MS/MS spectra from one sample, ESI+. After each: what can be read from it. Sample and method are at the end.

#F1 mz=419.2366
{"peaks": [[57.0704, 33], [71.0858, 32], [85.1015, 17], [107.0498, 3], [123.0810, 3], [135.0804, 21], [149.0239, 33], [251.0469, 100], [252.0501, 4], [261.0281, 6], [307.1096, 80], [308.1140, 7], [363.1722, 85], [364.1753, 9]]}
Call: Ion C24H36O4P+, likely [M+H]+ of C24H35O4P; structure open. Class: Organic phosphoric acids and derivatives. tR 7.7 min.
Peak formulas, by exact mass: 57.0704 = C4H9+; 71.0858 = C5H11+; 85.1015 = C6H13+; 135.0804 = C9H11O+; 251.0469 = C12H12O4P+; 307.1096 = C16H20O4P+; 363.1722 = C20H28O4P+ (loss of C4H8)
Candidates for C24H35O4P [M+H]+, with the chance of each: CC(C)(C)c1ccc(OP(=O)(O)Oc2ccccc2C(C)(C)C)c(C(C)(C)C)c1: 0.22; CC(C)(C)c1ccc(OP(=O)(O)Oc2ccc(C(C)(C)C)cc2C(C)(C)C)cc1 (in silico): 0.05; none of these: 0.73

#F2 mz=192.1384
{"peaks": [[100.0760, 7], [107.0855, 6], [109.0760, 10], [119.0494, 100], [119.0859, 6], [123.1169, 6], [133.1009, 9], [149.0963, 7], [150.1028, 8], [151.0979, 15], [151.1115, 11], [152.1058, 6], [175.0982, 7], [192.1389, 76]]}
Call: Ion formula C12H18NO+; adduct and structure open. Class: Benzene and substituted derivatives. tR 10.7 min.
Peak formulas, by exact mass: 100.0760 = C5H10NO+ (loss of C7H8); 107.0855 = C8H11+ (loss of C4H7NO); 119.0494 = C8H7O+ (loss of C4H11N); 119.0859 = C9H11+ (loss of C3H7NO); 123.1169 = C9H15+ (loss of C3H3NO); 133.1009 = C10H13+ (loss of C2H5NO); 149.0963 = C10H13O+ (loss of C2H5N); 151.1115 = C10H15O+ (loss of C2H3N); 192.1389 = C12H18NO+ (precursor)

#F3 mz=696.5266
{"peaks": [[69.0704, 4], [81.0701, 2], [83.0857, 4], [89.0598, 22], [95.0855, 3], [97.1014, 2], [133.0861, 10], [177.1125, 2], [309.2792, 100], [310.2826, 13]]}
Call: Ion C36H74NO11+, likely [M+NH4]+ of C36H70O11; structure open. Class: Fatty Acyls. tR 8.2 min.
Peak formulas, by exact mass: 89.0598 = C4H9O2+; 133.0861 = C6H13O3+; 309.2792 = C20H37O2+
Candidates for C36H70O11 [M+NH4]+, with the chance of each: CCCCCCCCC=CCCCCCCCC(=O)OCCOCCOCCOCCOCCOCCOCCOCCOCCO: 0.54; none of these: 0.46

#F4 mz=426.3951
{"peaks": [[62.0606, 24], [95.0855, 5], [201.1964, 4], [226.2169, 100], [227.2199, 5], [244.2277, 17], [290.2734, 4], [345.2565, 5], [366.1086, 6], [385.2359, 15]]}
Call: Ion C26H52NO3+, likely [M+H]+ of C26H51NO3; structure open. Class: Fatty Acyls. tR 9.2 min.
Peak formulas, by exact mass: 62.0606 = C2H8NO+; 95.0855 = C7H11+; 226.2169 = C14H28NO+; 244.2277 = C14H30NO2+
Candidates for C26H51NO3 [M+H]+, with the chance of each: 2-(dodecanoylamino)ethyl dodecanoate, CCCCCCCCCCCC(=O)NCCOC(=O)CCCCCCCCCCC: 0.14; CCCCCCCCCCCC(=O)N(CCO)C(=O)CCCCCCCCCCC (in silico): 0.08; none of these: 0.78

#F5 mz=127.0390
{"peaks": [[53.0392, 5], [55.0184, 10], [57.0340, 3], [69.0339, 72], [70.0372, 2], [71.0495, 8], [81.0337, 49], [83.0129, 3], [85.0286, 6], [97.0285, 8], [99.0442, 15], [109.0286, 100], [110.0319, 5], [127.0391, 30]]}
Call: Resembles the [M+H-H2O]+ spectrum of Monomethyl glutaric acid (COC(=O)CCCC(=O)O, m/z 129.0546); the precursor differs by -H2. Ion formula C6H7O3+. Treat the relationship as a lead only. tR 8.9 min.
Peak formulas, by exact mass: 53.0392 = C4H5+ (loss of C2H2O3); 55.0184 = C3H3O+ (loss of C3H4O2); 57.0340 = C3H5O+ (loss of C3H2O2); 69.0339 = C4H5O+ (loss of C2H2O2); 71.0495 = C4H7O+ (loss of C2O2); 81.0337 = C5H5O+ (loss of CH2O2); 83.0129 = C4H3O2+ (loss of C2H4O); 85.0286 = C4H5O2+ (loss of C2H2O); 97.0285 = C5H5O2+ (loss of CH2O); 99.0442 = C5H7O2+ (loss of CO); 109.0286 = C6H5O2+ (loss of H2O); 127.0391 = C6H7O3+ (precursor)

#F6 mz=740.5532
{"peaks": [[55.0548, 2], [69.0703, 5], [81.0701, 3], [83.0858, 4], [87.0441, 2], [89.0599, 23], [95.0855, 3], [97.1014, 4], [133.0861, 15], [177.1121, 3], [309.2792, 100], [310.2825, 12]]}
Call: Ion C38H78NO12+, likely [M+NH4]+ of C38H74O12; structure open. Class: Fatty Acyls. tR 8.1 min.
Peak formulas, by exact mass: 69.0703 = C5H9+; 83.0858 = C6H11+; 89.0599 = C4H9O2+; 133.0861 = C6H13O3+; 309.2792 = C20H37O2+
Candidates for C38H74O12 [M+NH4]+, with the chance of each: CCCCCCCCC=CCCCCCCCC(=O)OCCOCCOCCOCCOCCOCCOCCOCCOCCOCCO (in silico): 0.22; none of these: 0.78

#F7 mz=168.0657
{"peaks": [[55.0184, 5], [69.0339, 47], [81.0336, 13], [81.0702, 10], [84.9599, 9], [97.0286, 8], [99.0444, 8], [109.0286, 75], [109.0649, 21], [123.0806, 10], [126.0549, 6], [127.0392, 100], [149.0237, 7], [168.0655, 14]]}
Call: Ion formula C8H10NO3+; adduct and structure open. tR 8.2 min.
Peak formulas, by exact mass: 55.0184 = C3H3O+; 69.0339 = C4H5O+ (loss of C4H5NO2); 81.0336 = C5H5O+ (loss of C3H5NO2); 81.0702 = C6H9+ (loss of C2HNO3); 97.0286 = C5H5O2+ (loss of C3H5NO); 99.0444 = C5H7O2+ (loss of C3H3NO); 109.0286 = C6H5O2+ (loss of C2H5NO); 109.0649 = C7H9O+ (loss of CHNO2); 126.0549 = C6H8NO2+ (loss of C2H2O); 127.0392 = C6H7O3+ (loss of C2H3N); 168.0655 = C8H10NO3+ (precursor)

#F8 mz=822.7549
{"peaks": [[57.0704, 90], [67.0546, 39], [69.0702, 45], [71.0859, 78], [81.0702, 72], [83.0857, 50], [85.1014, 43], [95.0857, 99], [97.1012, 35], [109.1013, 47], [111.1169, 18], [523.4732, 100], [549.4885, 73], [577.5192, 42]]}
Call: [M+NH4]+ of TG 48:1, C51H96O6 (rule-based lipid annotation). tR 9.9 min.
Peak formulas, by exact mass: 57.0704 = C4H9+; 67.0546 = C5H7+; 69.0702 = C5H9+; 71.0859 = C5H11+; 81.0702 = C6H9+; 83.0857 = C6H11+; 85.1014 = C6H13+; 95.0857 = C7H11+; 97.1012 = C7H13+; 109.1013 = C8H13+; 111.1169 = C8H15+; 523.4732 = C33H63O4+; 549.4885 = C35H65O4+; 577.5192 = C37H69O4+

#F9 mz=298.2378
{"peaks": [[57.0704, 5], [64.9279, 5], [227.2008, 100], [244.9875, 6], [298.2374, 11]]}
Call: Ion formula C17H32NO3+; adduct and structure open. tR 9.4 min.
Peak formulas, by exact mass: 57.0704 = C4H9+; 227.2008 = C14H27O2+ (loss of C3H5NO); 298.2374 = C17H32NO3+ (precursor)

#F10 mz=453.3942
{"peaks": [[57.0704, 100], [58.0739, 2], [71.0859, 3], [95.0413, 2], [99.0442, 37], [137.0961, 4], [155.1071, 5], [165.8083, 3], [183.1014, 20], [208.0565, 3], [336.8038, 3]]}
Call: Tentative composition C28H53O4+. tR 10.1 min.
Peak formulas, by exact mass: 57.0704 = C4H9+; 99.0442 = C5H7O2+; 137.0961 = C9H13O+; 155.1071 = C9H15O2+; 183.1014 = C10H15O3+

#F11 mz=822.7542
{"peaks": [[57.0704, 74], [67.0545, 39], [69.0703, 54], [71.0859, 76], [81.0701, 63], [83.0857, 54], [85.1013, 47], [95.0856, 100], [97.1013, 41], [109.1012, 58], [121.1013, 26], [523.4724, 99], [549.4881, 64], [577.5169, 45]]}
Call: Lipid: TG 48:1 (C51H96O6, [M+NH4]+). tR 10.4 min.
Peak formulas, by exact mass: 57.0704 = C4H9+; 67.0545 = C5H7+; 69.0703 = C5H9+; 71.0859 = C5H11+; 81.0701 = C6H9+; 83.0857 = C6H11+; 85.1013 = C6H13+; 95.0856 = C7H11+; 97.1013 = C7H13+; 109.1012 = C8H13+; 121.1013 = C9H13+; 523.4724 = C33H63O4+; 549.4881 = C35H65O4+

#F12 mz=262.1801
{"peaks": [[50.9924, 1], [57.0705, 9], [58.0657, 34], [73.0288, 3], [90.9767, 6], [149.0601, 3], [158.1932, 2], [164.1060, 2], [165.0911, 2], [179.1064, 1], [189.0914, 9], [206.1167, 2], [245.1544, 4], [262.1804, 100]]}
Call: Ion formula C16H24NO2+; adduct and structure open. tR 11.8 min.
Peak formulas, by exact mass: 57.0705 = C4H9+; 58.0657 = C3H8N+; 73.0288 = C3H5O2+; 149.0601 = C9H9O2+; 165.0911 = C10H13O2+ (loss of C6H11N); 179.1064 = C11H15O2+ (loss of C5H9N); 189.0914 = C12H13O2+ (loss of C4H11N); 245.1544 = C16H21O2+ (loss of NH3); 262.1804 = C16H24NO2+ (precursor)

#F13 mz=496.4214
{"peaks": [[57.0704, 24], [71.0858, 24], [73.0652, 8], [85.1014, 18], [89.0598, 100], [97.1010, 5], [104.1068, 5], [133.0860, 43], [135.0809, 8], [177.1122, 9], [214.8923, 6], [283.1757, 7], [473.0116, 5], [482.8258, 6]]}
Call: Ion C26H58NO7+, likely [M+NH4]+ of C26H54O7; structure open. Class: Organooxygen compounds. tR 7.8 min.
Peak formulas, by exact mass: 57.0704 = C4H9+; 71.0858 = C5H11+; 73.0652 = C4H9O+; 85.1014 = C6H13+; 97.1010 = C7H13+; 135.0809 = C9H11O+; 283.1757 = C12H27O7+
Candidates for C26H54O7 [M+NH4]+, with the chance of each: 3,6,9,12,15,18-Hexaoxadotriacontan-1-ol, CCCCCCCCCCCCCCOCCOCCOCCOCCOCCOCCO: 0.56; none of these: 0.44

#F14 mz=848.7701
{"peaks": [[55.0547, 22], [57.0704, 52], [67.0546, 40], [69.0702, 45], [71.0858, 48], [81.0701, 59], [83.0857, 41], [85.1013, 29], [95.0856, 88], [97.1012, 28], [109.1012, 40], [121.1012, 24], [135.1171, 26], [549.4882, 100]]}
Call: Lipid: TG 50:2 (C53H98O6, [M+NH4]+). tR 10.0 min.
Peak formulas, by exact mass: 55.0547 = C4H7+; 57.0704 = C4H9+; 67.0546 = C5H7+; 69.0702 = C5H9+; 71.0858 = C5H11+; 81.0701 = C6H9+; 83.0857 = C6H11+; 85.1013 = C6H13+; 95.0856 = C7H11+; 97.1012 = C7H13+; 109.1012 = C8H13+; 121.1012 = C9H13+; 135.1171 = C10H15+; 549.4882 = C35H65O4+

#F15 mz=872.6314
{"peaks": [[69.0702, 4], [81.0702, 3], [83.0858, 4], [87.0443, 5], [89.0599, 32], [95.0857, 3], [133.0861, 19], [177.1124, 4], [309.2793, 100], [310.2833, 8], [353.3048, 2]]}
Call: Ion C44H90NO15+, likely [M+NH4]+ of C44H86O15; structure open. tR 8.1 min.
Peak formulas, by exact mass: 69.0702 = C5H9+; 87.0443 = C4H7O2+; 89.0599 = C4H9O2+; 133.0861 = C6H13O3+; 309.2793 = C20H37O2+
Candidates for C44H86O15 [M+NH4]+, with the chance of each: CCCCCCCCC=CCCCCCCCC(=O)OCCOCCOCCOCCOCCOCCOCCOCCOCCOCCOCCOCCOCCO (in silico): 0.20; none of these: 0.80

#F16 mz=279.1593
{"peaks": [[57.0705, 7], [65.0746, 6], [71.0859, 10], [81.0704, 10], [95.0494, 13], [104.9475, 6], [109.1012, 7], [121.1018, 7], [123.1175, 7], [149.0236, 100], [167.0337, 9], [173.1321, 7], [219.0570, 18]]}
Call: Ion C16H23O4+, likely [M+H]+ of C16H22O4; structure open. Class: Benzene and substituted derivatives. tR 11.0 min.
Peak formulas, by exact mass: 57.0705 = C4H9+; 71.0859 = C5H11+; 81.0704 = C6H9+; 95.0494 = C6H7O+; 109.1012 = C8H13+; 121.1018 = C9H13+; 123.1175 = C9H15+; 149.0236 = C8H5O3+; 167.0337 = C8H7O4+; 173.1321 = C13H17+
Candidates for C16H22O4 [M+H]+, with the chance of each: Dibutyl phthalate, CCCCOC(=O)c1ccccc1C(=O)OCCCC: 0.30; MEHP, CCCCC(CC)COC(=O)c1ccccc1C(=O)O: 0.07; Octyl hydrogen phthalate, CCCCCCCCOC(=O)c1ccccc1C(=O)O: 0.04; Diisobutyl phthalate, CC(C)COC(=O)c1ccccc1C(=O)OCC(C)C: 0.03; none of these: 0.56

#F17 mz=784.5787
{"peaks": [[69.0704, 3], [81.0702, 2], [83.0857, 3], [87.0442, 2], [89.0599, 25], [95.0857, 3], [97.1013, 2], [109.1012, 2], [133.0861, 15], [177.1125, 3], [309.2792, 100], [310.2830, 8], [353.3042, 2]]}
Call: Ion C40H82NO13+, likely [M+NH4]+ of C40H78O13; structure open. tR 8.1 min.
Peak formulas, by exact mass: 89.0599 = C4H9O2+; 133.0861 = C6H13O3+; 309.2792 = C20H37O2+
Candidates for C40H78O13 [M+NH4]+, with the chance of each: CCCCCCCCC=CCCCCCCCC(=O)OCCOCCOCCOCCOCCOCCOCCOCCOCCOCCOCCO (in silico): 0.20; none of these: 0.80

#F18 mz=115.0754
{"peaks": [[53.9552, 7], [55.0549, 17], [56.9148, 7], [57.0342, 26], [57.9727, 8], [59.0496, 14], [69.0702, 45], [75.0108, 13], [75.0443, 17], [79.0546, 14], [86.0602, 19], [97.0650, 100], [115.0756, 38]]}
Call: Ion C6H11O2+, likely [M+H]+ of C6H10O2; structure open. tR 10.3 min.
Peak formulas, by exact mass: 55.0549 = C4H7+ (loss of C2H4O2); 57.0342 = C3H5O+ (loss of C3H6O); 59.0496 = C3H7O+ (loss of C3H4O); 69.0702 = C5H9+ (loss of CH2O2); 75.0443 = C3H7O2+ (loss of C3H4); 79.0546 = C6H7+ (loss of 2 H2O); 97.0650 = C6H9O+ (loss of H2O); 115.0756 = C6H11O2+ (precursor)
Candidates for C6H10O2 [M+H]+, with the chance of each: Hexane-2,5-dione, CC(=O)CCC(C)=O: 0.19; 4-hydroxyhex-4-en-2-one, CC=C(O)CC(C)=O: 0.08; 1-prop-1-en-2-yloxypropan-2-one, C=C(C)OCC(C)=O: 0.04; none of these: 0.69

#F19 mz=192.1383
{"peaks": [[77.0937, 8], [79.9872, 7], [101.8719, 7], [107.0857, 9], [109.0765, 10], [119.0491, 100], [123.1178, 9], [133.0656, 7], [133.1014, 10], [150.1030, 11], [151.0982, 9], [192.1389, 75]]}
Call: Ion formula C12H18NO+; adduct and structure open. Class: Benzene and substituted derivatives. tR 9.5 min.
Peak formulas, by exact mass: 107.0857 = C8H11+ (loss of C4H7NO); 119.0491 = C8H7O+ (loss of C4H11N); 123.1178 = C9H15+ (loss of C3H3NO); 133.0656 = C9H9O+ (loss of C3H9N); 133.1014 = C10H13+ (loss of C2H5NO); 192.1389 = C12H18NO+ (precursor)

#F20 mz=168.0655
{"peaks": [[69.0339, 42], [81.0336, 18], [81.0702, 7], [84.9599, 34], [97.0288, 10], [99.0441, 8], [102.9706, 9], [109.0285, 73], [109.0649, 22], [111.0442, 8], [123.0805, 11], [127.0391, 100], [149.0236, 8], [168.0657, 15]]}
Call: Ion formula C8H10NO3+; adduct and structure open. tR 7.7 min.
Peak formulas, by exact mass: 69.0339 = C4H5O+ (loss of C4H5NO2); 81.0336 = C5H5O+ (loss of C3H5NO2); 81.0702 = C6H9+ (loss of C2HNO3); 97.0288 = C5H5O2+ (loss of C3H5NO); 99.0441 = C5H7O2+ (loss of C3H3NO); 109.0285 = C6H5O2+ (loss of C2H5NO); 109.0649 = C7H9O+ (loss of CHNO2); 111.0442 = C6H7O2+ (loss of C2H3NO); 127.0391 = C6H7O3+ (loss of C2H3N); 168.0657 = C8H10NO3+ (precursor)

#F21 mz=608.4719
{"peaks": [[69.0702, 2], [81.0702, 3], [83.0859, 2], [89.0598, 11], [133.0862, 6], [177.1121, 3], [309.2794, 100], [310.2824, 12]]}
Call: Ion C32H66NO9+, likely [M+NH4]+ of C32H62O9; structure open. Class: Fatty Acyls. tR 8.2 min.
Peak formulas, by exact mass: 309.2794 = C20H37O2+
Candidates for C32H62O9 [M+NH4]+, with the chance of each: CCCCCCCCC=CCCCCCCCC(=O)OCCOCCOCCOCCOCCOCCOCCO (in silico): 0.17; none of these: 0.83

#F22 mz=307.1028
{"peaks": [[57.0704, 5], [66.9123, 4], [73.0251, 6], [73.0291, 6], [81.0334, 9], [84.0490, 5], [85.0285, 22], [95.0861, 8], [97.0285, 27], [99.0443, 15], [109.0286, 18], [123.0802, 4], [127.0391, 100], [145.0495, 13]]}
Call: Ion formula C12H19O9+; adduct and structure open. tR 7.9 min.
Peak formulas, by exact mass: 57.0704 = C4H9+; 73.0291 = C3H5O2+; 81.0334 = C5H5O+; 85.0285 = C4H5O2+; 95.0861 = C7H11+; 97.0285 = C5H5O2+; 99.0443 = C5H7O2+; 109.0286 = C6H5O2+; 123.0802 = C8H11O+; 127.0391 = C6H7O3+; 145.0495 = C6H9O4+

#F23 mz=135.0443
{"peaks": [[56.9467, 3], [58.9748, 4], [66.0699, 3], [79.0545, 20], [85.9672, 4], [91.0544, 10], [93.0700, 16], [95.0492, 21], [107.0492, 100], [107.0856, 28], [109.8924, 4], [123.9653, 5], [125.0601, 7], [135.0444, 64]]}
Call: Ion formula C8H7O2+; adduct and structure open. tR 8.5 min.
Peak formulas, by exact mass: 79.0545 = C6H7+ (loss of C2O2); 91.0544 = C7H7+ (loss of CO2); 107.0492 = C7H7O+ (loss of CO); 135.0444 = C8H7O2+ (precursor)

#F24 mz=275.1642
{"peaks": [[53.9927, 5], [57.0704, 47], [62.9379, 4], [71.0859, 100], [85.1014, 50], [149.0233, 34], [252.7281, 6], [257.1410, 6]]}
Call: Ion formula C17H23O3+; adduct and structure open. Class: Benzene and substituted derivatives. tR 9.3 min.
Peak formulas, by exact mass: 57.0704 = C4H9+; 71.0859 = C5H11+; 85.1014 = C6H13+; 149.0233 = C8H5O3+

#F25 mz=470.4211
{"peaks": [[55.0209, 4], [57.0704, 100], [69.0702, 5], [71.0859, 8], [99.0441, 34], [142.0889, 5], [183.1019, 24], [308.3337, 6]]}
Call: Ion formula C28H56NO4+; adduct and structure open. tR 9.6 min.
Peak formulas, by exact mass: 57.0704 = C4H9+; 69.0702 = C5H9+; 71.0859 = C5H11+; 99.0441 = C5H7O2+; 183.1019 = C10H15O3+

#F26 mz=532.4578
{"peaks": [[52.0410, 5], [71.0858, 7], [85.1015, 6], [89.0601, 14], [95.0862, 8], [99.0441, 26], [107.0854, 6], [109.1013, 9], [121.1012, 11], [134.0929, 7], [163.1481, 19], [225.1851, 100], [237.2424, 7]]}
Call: Formula only (level 4): C30H58O6, [M+NH4]+. tR 9.4 min.
Peak formulas, by exact mass: 71.0858 = C5H11+; 85.1015 = C6H13+; 95.0862 = C7H11+; 99.0441 = C5H7O2+; 107.0854 = C8H11+; 109.1013 = C8H13+; 121.1012 = C9H13+; 163.1481 = C12H19+; 225.1851 = C14H25O2+

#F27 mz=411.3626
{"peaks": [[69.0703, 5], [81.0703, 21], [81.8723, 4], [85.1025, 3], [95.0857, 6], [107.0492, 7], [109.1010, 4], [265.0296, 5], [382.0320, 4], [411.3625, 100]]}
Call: Ion formula C29H47O+; adduct and structure open. tR 9.7 min.
Peak formulas, by exact mass: 69.0703 = C5H9+; 81.0703 = C6H9+; 95.0857 = C7H11+; 107.0492 = C7H7O+; 109.1010 = C8H13+; 411.3625 = C29H47O+ (precursor)
Candidates for C29H46O [M+H]+, with the chance of each: Stigmasta-3,5-dien-7-one, CCC(CCC(C)C1CCC2C3C(=O)C=C4C=CCCC4(C)C3CCC12C)C(C)C: 0.11; C#CC(CCC(C)C1CCC2C3CC=C4CC(O)CCC4(C)C3CCC12C)C(C)C: 0.05; none of these: 0.84

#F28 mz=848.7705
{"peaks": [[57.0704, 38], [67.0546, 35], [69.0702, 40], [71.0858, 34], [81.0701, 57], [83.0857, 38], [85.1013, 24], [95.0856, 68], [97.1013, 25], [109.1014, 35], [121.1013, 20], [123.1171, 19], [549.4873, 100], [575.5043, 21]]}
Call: Lipid: TG 50:2 (C53H98O6, [M+NH4]+). tR 10.5 min.
Peak formulas, by exact mass: 57.0704 = C4H9+; 67.0546 = C5H7+; 69.0702 = C5H9+; 71.0858 = C5H11+; 81.0701 = C6H9+; 83.0857 = C6H11+; 85.1013 = C6H13+; 95.0856 = C7H11+; 97.1013 = C7H13+; 109.1014 = C8H13+; 121.1013 = C9H13+; 123.1171 = C9H15+; 549.4873 = C35H65O4+; 575.5043 = C37H67O4+

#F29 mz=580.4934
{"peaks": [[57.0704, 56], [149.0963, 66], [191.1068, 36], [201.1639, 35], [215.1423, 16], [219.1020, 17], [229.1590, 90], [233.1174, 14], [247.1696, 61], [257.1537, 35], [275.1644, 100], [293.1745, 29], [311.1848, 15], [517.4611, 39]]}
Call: Ion C35H66NO5+, likely [M+NH4]+ of C35H62O5; structure open. tR 10.0 min.
Peak formulas, by exact mass: 57.0704 = C4H9+; 149.0963 = C10H13O+; 191.1068 = C12H15O2+; 201.1639 = C15H21+; 215.1423 = C15H19O+; 219.1020 = C13H15O3+; 229.1590 = C16H21O+; 233.1174 = C14H17O3+; 247.1696 = C16H23O2+; 257.1537 = C17H21O2+; 275.1644 = C17H23O3+; 293.1745 = C17H25O4+; 311.1848 = C17H27O5+; 517.4611 = C34H61O3+ (loss of CH5NO2)

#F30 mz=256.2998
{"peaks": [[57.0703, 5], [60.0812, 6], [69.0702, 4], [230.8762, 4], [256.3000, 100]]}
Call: Ion formula C17H38N+; adduct and structure open. Class: Organonitrogen compounds. tR 8.5 min.
Peak formulas, by exact mass: 57.0703 = C4H9+; 60.0812 = C3H10N+; 69.0702 = C5H9+; 256.3000 = C17H38N+ (precursor)

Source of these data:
Instrument: Q Exactive
Preparation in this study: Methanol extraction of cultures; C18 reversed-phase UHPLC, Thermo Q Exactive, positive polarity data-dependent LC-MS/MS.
Treatment: iron added
Run type: standard
Study: Cheese culture extracts 20190516
Tags: cheese, bacteria, siderophore
